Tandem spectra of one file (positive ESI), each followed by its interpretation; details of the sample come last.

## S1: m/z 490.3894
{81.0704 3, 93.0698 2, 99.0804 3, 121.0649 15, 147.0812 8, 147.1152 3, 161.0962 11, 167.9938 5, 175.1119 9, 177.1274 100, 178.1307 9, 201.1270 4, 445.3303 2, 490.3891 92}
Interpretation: Composition C30H52NO4+; not identified further. (p = 0.96). Eluted at 11.2 min.
Peak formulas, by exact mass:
  121.0649 C8H9O+
  161.0962 C11H13O+
  175.1119 C12H15O+
  177.1274 C12H17O+
  201.1270 C14H17O+
  490.3891 precursor

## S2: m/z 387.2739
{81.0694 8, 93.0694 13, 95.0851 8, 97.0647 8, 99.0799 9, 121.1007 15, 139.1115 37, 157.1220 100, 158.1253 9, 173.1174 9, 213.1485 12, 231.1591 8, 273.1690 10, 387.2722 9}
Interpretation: Level 4: C21H38O6 | [M+H]+. Eluted at 11.2 min.
Peak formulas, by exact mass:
  81.0694 C6H9+
  93.0694 C7H9+
  95.0851 C7H11+
  97.0647 C6H9O+
  99.0799 C6H11O+
  121.1007 C9H13+
  139.1115 C9H15O+
  157.1220 C9H17O2+
  173.1174 C9H17O3+
  213.1485 C12H21O3+
  231.1591 C12H23O4+
  273.1690 C14H25O5+
  387.2722 precursor

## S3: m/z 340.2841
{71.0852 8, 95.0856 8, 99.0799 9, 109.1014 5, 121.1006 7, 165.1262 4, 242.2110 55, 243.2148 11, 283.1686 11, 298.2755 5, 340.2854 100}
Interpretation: Composition C20H38NO3+; not identified further. (p = 0.96). Eluted at 11.3 min.
Peak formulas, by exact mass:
  71.0852 C5H11+
  95.0856 C7H11+
  99.0799 C6H11O+
  109.1014 C8H13+
  121.1006 C9H13+
  165.1262 C11H17O+
  242.2110 C14H28NO2+ (loss of C6H10O)
  340.2854 precursor

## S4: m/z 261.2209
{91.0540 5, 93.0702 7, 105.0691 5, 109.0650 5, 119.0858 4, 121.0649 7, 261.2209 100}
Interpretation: Composition C18H29O+; not identified further. (p = 1.00). Eluted at 11.3 min.
Peak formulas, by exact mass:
  91.0540 C7H7+
  93.0702 C7H9+
  105.0691 C8H9+
  109.0650 C7H9O+
  119.0858 C9H11+
  121.0649 C8H9O+
  261.2209 precursor

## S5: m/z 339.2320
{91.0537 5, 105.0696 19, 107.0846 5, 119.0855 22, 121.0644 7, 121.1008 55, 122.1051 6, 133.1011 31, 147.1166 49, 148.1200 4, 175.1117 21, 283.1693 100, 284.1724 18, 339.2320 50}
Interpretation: Composition C23H31O2+; not identified further. (p = 0.92). Eluted at 11.4 min.
Peak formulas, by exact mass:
  91.0537 C7H7+
  105.0696 C8H9+
  107.0846 C8H11+
  119.0855 C9H11+
  121.0644 C8H9O+
  121.1008 C9H13+
  133.1011 C10H13+
  147.1166 C11H15+
  175.1117 C12H15O+
  283.1693 C19H23O2+ (loss of C4H8)
  339.2320 precursor

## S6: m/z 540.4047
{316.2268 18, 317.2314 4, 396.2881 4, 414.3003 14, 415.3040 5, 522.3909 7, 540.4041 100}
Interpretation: Ion formula probably C34H54NO4+. (p = 0.51). Eluted at 11.6 min.
Peak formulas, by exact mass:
  316.2268 C20H30NO2+
  396.2881 C26H38NO2+
  414.3003 C26H40NO3+
  522.3909 C34H52NO3+ (loss of H2O)
  540.4041 precursor

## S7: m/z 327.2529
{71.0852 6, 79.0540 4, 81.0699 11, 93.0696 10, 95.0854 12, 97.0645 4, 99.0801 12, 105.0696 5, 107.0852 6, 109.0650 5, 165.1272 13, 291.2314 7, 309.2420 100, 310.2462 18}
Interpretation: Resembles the [M+H]+ spectrum of FA 18:2;O (m/z 297.2424); the precursor differs by +CH2O. Ion C19H35O4+, neutral C19H34O4. The formula is firmer than the structure. Eluted at 11.6 min.
Peak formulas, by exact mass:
  79.0540 C6H7+
  81.0699 C6H9+
  93.0696 C7H9+
  95.0854 C7H11+
  99.0801 C6H11O+
  105.0696 C8H9+
  107.0852 C8H11+
  109.0650 C7H9O+
  165.1272 C11H17O+
  291.2314 C19H31O2+ (loss of 2 H2O)
  309.2420 C19H33O3+ (loss of H2O)

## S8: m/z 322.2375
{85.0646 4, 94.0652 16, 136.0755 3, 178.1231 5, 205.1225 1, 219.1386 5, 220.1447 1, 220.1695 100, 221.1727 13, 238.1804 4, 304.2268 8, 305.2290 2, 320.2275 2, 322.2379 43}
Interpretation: Composition C19H32NO3+; not identified further. (p = 0.98). Eluted at 11.7 min.
Peak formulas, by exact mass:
  85.0646 C5H9O+
  94.0652 C6H8N+
  178.1231 C11H16NO+
  220.1695 C14H22NO+
  238.1804 C14H24NO2+ (loss of C5H8O)
  304.2268 C19H30NO2+ (loss of H2O)
  322.2379 precursor

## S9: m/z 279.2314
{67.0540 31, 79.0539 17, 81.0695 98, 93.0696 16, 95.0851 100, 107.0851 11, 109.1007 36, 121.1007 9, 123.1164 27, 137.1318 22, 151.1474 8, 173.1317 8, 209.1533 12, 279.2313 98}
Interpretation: Lipid FA 18:3 (C18H30O2, [M+H]+), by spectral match. Double-bond position and branching are not determined. Eluted at 11.7 min.
Peak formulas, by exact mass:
  67.0540 C5H7+
  79.0539 C6H7+
  81.0695 C6H9+
  93.0696 C7H9+
  95.0851 C7H11+
  107.0851 C8H11+
  109.1007 C8H13+
  121.1007 C9H13+
  123.1164 C9H15+
  137.1318 C10H17+
  151.1474 C11H19+
  209.1533 C13H21O2+ (loss of C5H10)
  279.2313 precursor

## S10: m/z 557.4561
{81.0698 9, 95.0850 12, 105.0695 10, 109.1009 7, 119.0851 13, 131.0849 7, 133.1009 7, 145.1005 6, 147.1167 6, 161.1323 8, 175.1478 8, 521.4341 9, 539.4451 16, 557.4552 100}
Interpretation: Ion formula probably C36H61O4+. (p = 0.70). Eluted at 11.7 min.
Peak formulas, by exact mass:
  81.0698 C6H9+
  95.0850 C7H11+
  105.0695 C8H9+
  109.1009 C8H13+
  119.0851 C9H11+
  131.0849 C10H11+
  133.1009 C10H13+
  145.1005 C11H13+
  147.1167 C11H15+
  161.1323 C12H17+
  175.1478 C13H19+
  521.4341 C36H57O2+ (loss of 2 H2O)
  539.4451 C36H59O3+ (loss of H2O)
  557.4552 precursor

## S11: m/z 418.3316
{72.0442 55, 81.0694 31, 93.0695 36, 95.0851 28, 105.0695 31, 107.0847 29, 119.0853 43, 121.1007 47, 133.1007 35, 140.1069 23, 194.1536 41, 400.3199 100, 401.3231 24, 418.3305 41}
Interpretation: Composition C26H44NO3+; not identified further. Class: Steroids and steroid derivatives. (p = 1.00). Eluted at 11.7 min.
Peak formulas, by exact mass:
  72.0442 C3H6NO+
  81.0694 C6H9+
  93.0695 C7H9+
  95.0851 C7H11+
  105.0695 C8H9+
  107.0847 C8H11+
  119.0853 C9H11+
  121.1007 C9H13+
  133.1007 C10H13+
  140.1069 C8H14NO+
  194.1536 C12H20NO+
  400.3199 C26H42NO2+ (loss of H2O)
  418.3305 precursor

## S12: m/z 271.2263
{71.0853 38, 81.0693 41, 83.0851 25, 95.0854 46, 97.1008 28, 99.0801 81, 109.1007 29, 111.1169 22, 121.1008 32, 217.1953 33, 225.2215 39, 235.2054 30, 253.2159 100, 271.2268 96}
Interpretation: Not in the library, but it fragments like FA 18:2;O offset by -26.0157 = -C2H2. That gives C16H30O3 ([M+H]+). Reads as C2H2 fewer. The link is tentative. Eluted at 11.8 min.
Peak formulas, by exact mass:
  71.0853 C5H11+
  81.0693 C6H9+
  83.0851 C6H11+
  95.0854 C7H11+
  97.1008 C7H13+
  99.0801 C6H11O+
  109.1007 C8H13+
  111.1169 C8H15+
  121.1008 C9H13+
  217.1953 C16H25+ (loss of 3 H2O)
  225.2215 C15H29O+ (loss of CH2O2)
  235.2054 C16H27O+ (loss of 2 H2O)
  253.2159 C16H29O2+ (loss of H2O)
  271.2268 precursor

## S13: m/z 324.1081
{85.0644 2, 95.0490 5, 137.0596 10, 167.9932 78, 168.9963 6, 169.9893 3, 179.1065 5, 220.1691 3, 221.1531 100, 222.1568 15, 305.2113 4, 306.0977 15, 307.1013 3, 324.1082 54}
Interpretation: Likely formula C16H21NO2S2 ([M+H]+, ion C16H22NO2S2+). Class: Benzothiazoles. (p = 0.91). Eluted at 11.8 min.
Peak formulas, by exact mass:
  95.0490 C6H7O+
  137.0596 C8H9O2+
  167.9932 C7H6NS2+
  179.1065 C11H15O2+
  221.1531 C14H21O2+
  306.0977 C16H20NOS2+ (loss of H2O)
  324.1082 precursor
Ranked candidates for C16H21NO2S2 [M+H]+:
  O=C(O)CCCCCCCCSc1nc2ccccc2s1 (in silico): 20%
  something else: 80%

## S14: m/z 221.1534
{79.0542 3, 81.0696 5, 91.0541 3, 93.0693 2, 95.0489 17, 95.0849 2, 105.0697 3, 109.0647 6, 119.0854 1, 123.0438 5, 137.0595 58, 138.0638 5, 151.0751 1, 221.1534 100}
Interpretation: Likely formula C14H20O2 ([M+H]+, ion C14H21O2+). (p = 0.95). Eluted at 11.9 min.
Peak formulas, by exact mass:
  79.0542 C6H7+
  81.0696 C6H9+
  91.0541 C7H7+
  95.0489 C6H7O+
  105.0697 C8H9+
  109.0647 C7H9O+
  123.0438 C7H7O2+ (loss of C7H14)
  137.0595 C8H9O2+ (loss of C6H12)
  221.1534 precursor

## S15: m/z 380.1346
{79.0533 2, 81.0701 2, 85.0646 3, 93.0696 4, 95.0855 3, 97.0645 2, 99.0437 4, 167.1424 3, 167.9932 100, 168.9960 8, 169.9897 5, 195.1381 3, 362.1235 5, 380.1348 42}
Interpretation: No confident match or formula. Eluted at 11.9 min.

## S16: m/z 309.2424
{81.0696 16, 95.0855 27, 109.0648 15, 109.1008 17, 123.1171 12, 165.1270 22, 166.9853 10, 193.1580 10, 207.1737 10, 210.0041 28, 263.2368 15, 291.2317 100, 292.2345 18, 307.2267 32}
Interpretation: Composition C19H33O3+; not identified further. Class: Hydroxy acids and derivatives. (p = 1.00). Eluted at 11.9 min.
Peak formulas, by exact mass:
  81.0696 C6H9+
  95.0855 C7H11+
  109.0648 C7H9O+
  109.1008 C8H13+
  123.1171 C9H15+
  165.1270 C11H17O+
  193.1580 C13H21O+
  207.1737 C14H23O+
  263.2368 C18H31O+ (loss of CH2O2)
  291.2317 C19H31O2+ (loss of H2O)

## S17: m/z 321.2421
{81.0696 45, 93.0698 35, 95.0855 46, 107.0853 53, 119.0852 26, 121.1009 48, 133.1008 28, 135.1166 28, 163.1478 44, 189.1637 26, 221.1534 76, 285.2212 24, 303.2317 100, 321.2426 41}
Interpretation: Composition C20H33O3+; not identified further. (p = 1.00). Eluted at 11.9 min.
Peak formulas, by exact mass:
  81.0696 C6H9+
  93.0698 C7H9+
  95.0855 C7H11+
  107.0853 C8H11+
  119.0852 C9H11+
  121.1009 C9H13+
  133.1008 C10H13+
  135.1166 C10H15+
  163.1478 C12H19+
  189.1637 C14H21+
  221.1534 C14H21O2+
  285.2212 C20H29O+ (loss of 2 H2O)
  303.2317 C20H31O2+ (loss of H2O)
  321.2426 precursor

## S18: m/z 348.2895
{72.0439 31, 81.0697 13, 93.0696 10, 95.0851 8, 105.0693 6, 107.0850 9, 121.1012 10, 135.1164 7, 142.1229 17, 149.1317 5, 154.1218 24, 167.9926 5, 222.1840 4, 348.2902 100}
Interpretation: Composition C22H38NO2+; not identified further. (p = 0.97). Eluted at 12.1 min.
Peak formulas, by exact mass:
  72.0439 C3H6NO+
  81.0697 C6H9+
  93.0696 C7H9+
  95.0851 C7H11+
  105.0693 C8H9+
  107.0850 C8H11+
  121.1012 C9H13+
  135.1164 C10H15+
  142.1229 C8H16NO+
  149.1317 C11H17+
  154.1218 C9H16NO+
  222.1840 C14H24NO+
  348.2902 precursor

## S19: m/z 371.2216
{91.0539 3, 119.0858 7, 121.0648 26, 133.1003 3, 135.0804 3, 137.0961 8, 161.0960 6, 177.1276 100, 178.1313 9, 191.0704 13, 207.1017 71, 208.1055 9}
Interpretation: Composition C23H31O4+; not identified further. (p = 0.96). Eluted at 12.2 min.
Peak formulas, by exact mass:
  119.0858 C9H11+
  121.0648 C8H9O+
  137.0961 C9H13O+
  161.0960 C11H13O+
  177.1276 C12H17O+
  191.0704 C11H11O3+
  207.1017 C12H15O3+

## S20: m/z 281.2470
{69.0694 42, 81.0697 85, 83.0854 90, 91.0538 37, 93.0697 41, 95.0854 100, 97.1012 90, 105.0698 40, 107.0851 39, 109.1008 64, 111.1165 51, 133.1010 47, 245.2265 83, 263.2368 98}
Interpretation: Composition C18H33O2+; not identified further. Class: Fatty Acyls. (p = 1.00). Eluted at 12.2 min.
Peak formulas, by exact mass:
  69.0694 C5H9+
  81.0697 C6H9+
  83.0854 C6H11+
  91.0538 C7H7+
  93.0697 C7H9+
  95.0854 C7H11+
  97.1012 C7H13+
  105.0698 C8H9+
  107.0851 C8H11+
  109.1008 C8H13+
  111.1165 C8H15+
  133.1010 C10H13+
  245.2265 C18H29+ (loss of 2 H2O)
  263.2368 C18H31O+ (loss of H2O)

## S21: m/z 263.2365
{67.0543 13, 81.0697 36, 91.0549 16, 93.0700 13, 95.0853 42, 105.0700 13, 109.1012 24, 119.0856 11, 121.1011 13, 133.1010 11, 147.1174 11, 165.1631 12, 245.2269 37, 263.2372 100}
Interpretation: Composition C18H31O+; not identified further. Class: Fatty Acyls. (p = 1.00) May be an in-source fragment of S20. Eluted at 12.2 min.
Peak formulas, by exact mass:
  67.0543 C5H7+
  81.0697 C6H9+
  91.0549 C7H7+
  93.0700 C7H9+
  95.0853 C7H11+
  105.0700 C8H9+
  109.1012 C8H13+
  119.0856 C9H11+
  121.1011 C9H13+
  133.1010 C10H13+
  147.1174 C11H15+
  165.1631 C12H21+ (loss of C6H10O)
  263.2372 precursor

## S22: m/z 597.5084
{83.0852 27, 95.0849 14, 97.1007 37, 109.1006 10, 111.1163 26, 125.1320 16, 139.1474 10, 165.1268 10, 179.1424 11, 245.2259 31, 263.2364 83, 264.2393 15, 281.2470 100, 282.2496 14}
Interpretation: Composition C36H69O6+; not identified further. Class: Fatty Acyls. (p = 0.99). Eluted at 12.2 min.
Peak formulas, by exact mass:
  83.0852 C6H11+
  95.0849 C7H11+
  97.1007 C7H13+
  109.1006 C8H13+
  111.1163 C8H15+
  125.1320 C9H17+
  139.1474 C10H19+
  165.1268 C11H17O+
  179.1424 C12H19O+
  245.2259 C18H29+
  263.2364 C18H31O+
  281.2470 C18H33O2+

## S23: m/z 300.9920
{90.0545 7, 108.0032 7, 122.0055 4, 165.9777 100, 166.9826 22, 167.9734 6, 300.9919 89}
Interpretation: Likely formula C14H8N2S3 ([M+H]+, ion C14H9N2S3+). (p = 0.95). Eluted at 12.2 min.
Peak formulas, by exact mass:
  122.0055 C6H4NS+
  165.9777 C7H4NS2+
  300.9919 precursor
Ranked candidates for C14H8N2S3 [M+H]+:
  2-(1,3-benzothiazol-2-ylsulfanyl)-1,3-benzothiazole, c1ccc2sc(Sc3nc4ccccc4s3)nc2c1: 18%
  1-isothiocyanato-4-(4-isothiocyanatophenyl)sulfanylbenzene, S=C=Nc1ccc(Sc2ccc(N=C=S)cc2)cc1: 6%
  something else: 76%

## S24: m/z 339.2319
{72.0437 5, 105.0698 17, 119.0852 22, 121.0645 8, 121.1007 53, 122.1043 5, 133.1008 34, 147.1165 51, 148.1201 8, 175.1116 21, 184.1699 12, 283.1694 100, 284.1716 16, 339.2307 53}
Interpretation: Composition C23H31O2+; not identified further. (p = 0.92). Eluted at 12.3 min.
Peak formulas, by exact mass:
  105.0698 C8H9+
  119.0852 C9H11+
  121.0645 C8H9O+
  121.1007 C9H13+
  133.1008 C10H13+
  147.1165 C11H15+
  175.1116 C12H15O+
  283.1694 C19H23O2+ (loss of C4H8)
  339.2307 precursor

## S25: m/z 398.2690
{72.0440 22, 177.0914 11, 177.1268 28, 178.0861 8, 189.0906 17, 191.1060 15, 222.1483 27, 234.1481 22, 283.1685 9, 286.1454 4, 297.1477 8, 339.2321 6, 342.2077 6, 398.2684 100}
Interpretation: Likely formula C25H35NO3 ([M+H]+, ion C25H36NO3+). Class: Benzene and substituted derivatives. (p = 0.93). Eluted at 12.4 min.
Peak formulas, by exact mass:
  72.0440 C3H6NO+
  177.0914 C11H13O2+
  177.1268 C12H17O+
  178.0861 C10H12NO2+
  189.0906 C12H13O2+
  191.1060 C12H15O2+
  222.1483 C13H20NO2+
  234.1481 C14H20NO2+
  283.1685 C19H23O2+
  297.1477 C19H21O3+
  339.2321 C23H31O2+ (loss of C2H5NO)
  398.2684 precursor

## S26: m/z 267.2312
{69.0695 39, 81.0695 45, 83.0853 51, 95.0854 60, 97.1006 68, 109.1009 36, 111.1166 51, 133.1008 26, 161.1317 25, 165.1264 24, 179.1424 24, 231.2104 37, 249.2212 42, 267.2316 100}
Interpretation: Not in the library, but it fragments like FA 18:2 offset by -14.0157 = -CH2. Formula C17H30O2, [M+H]+. Probably one CH2 fewer (demethylated form or lower homolog); the site is not known. The scaffold is a hypothesis. Eluted at 12.5 min.
Peak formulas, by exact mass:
  69.0695 C5H9+
  81.0695 C6H9+
  83.0853 C6H11+
  95.0854 C7H11+
  97.1006 C7H13+
  109.1009 C8H13+
  111.1166 C8H15+
  133.1008 C10H13+
  165.1264 C11H17O+
  179.1424 C12H19O+ (loss of C5H12O)
  231.2104 C17H27+ (loss of 2 H2O)
  249.2212 C17H29O+ (loss of H2O)
  267.2316 precursor

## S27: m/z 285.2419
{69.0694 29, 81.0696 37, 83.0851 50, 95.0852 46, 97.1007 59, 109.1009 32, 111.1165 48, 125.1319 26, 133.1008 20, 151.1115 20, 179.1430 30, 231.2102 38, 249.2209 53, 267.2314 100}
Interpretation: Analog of 16-hydroxypalmitic acid (O=C(O)CCCCCCCCCCCCCCCO); mass difference +12.0000, +C. Ion C17H33O3+, neutral C17H32O3. The scaffold is a hypothesis. Eluted at 12.5 min.
Peak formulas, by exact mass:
  69.0694 C5H9+
  81.0696 C6H9+
  83.0851 C6H11+
  95.0852 C7H11+
  97.1007 C7H13+
  109.1009 C8H13+
  111.1165 C8H15+
  125.1319 C9H17+
  133.1008 C10H13+
  151.1115 C10H15O+
  231.2102 C17H27+ (loss of 3 H2O)
  249.2209 C17H29O+ (loss of 2 H2O)
  267.2314 C17H31O2+ (loss of H2O)

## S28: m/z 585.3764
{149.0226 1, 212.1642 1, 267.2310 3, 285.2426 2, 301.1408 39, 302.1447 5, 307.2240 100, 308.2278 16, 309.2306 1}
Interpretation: Not annotated. Eluted at 12.5 min.

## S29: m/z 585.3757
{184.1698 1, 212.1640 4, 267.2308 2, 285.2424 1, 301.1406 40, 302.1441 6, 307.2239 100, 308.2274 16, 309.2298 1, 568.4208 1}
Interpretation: Unknown. Eluted at 12.6 min.

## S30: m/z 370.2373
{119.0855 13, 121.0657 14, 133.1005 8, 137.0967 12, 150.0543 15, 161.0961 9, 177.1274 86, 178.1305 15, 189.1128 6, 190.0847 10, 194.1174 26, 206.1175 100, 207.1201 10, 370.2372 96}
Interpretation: Composition C23H32NO3+; not identified further. (p = 0.95). Eluted at 12.6 min.
Peak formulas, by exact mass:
  119.0855 C9H11+
  133.1005 C10H13+
  137.0967 C9H13O+
  150.0543 C8H8NO2+
  161.0961 C11H13O+
  177.1274 C12H17O+
  194.1174 C11H16NO2+
  206.1175 C12H16NO2+
  370.2372 precursor

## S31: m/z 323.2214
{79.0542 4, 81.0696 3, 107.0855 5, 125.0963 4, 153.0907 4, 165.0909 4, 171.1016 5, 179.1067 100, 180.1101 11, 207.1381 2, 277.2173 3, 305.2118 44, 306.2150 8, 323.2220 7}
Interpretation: Likely formula C19H30O4 ([M+H]+, ion C19H31O4+). Class: Fatty Acyls. (p = 0.92). Eluted at 12.6 min.
Peak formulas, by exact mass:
  79.0542 C6H7+
  107.0855 C8H11+
  153.0907 C9H13O2+
  165.0909 C10H13O2+
  171.1016 C9H15O3+
  179.1067 C11H15O2+
  323.2220 precursor

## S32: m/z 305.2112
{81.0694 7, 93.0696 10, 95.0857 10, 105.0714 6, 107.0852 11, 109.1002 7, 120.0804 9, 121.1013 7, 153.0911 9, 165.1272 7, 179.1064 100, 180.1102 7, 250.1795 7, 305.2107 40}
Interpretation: Composition C19H29O3+; not identified further. (p = 0.99). Eluted at 12.7 min.
Peak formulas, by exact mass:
  81.0694 C6H9+
  93.0696 C7H9+
  95.0857 C7H11+
  107.0852 C8H11+
  109.1002 C8H13+
  121.1013 C9H13+
  153.0911 C9H13O2+
  165.1272 C11H17O+
  179.1064 C11H15O2+
  305.2107 precursor
Ranked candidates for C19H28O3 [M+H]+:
  11-Ketoandrosterone, CC12CC(=O)C3C(CCC4CC(O)CCC43C)C1CCC2=O: 7%
  Cannabiglendol, CCCc1cc(O)c2c(c1)OC1(C)CCC(C(C)(C)O)C2C1: 4%
  something else: 89%

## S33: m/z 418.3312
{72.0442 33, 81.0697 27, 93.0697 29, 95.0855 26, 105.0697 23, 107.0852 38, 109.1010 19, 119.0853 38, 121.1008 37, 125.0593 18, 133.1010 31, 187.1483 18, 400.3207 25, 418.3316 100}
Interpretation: Composition C26H44NO3+; not identified further. Class: Steroids and steroid derivatives. (p = 1.00). Eluted at 12.7 min.
Peak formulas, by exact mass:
  72.0442 C3H6NO+
  81.0697 C6H9+
  93.0697 C7H9+
  95.0855 C7H11+
  105.0697 C8H9+
  107.0852 C8H11+
  109.1010 C8H13+
  119.0853 C9H11+
  121.1008 C9H13+
  125.0593 C7H9O2+
  133.1010 C10H13+
  187.1483 C14H19+
  400.3207 C26H42NO2+ (loss of H2O)
  418.3316 precursor

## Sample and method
Sample origin: Burkholderia cenocepacia
Instrument: impact II
Medium: M9 minimal medium
Method: positive mode, impact II
Strain: J2315
Extract: C18 SPE
Project: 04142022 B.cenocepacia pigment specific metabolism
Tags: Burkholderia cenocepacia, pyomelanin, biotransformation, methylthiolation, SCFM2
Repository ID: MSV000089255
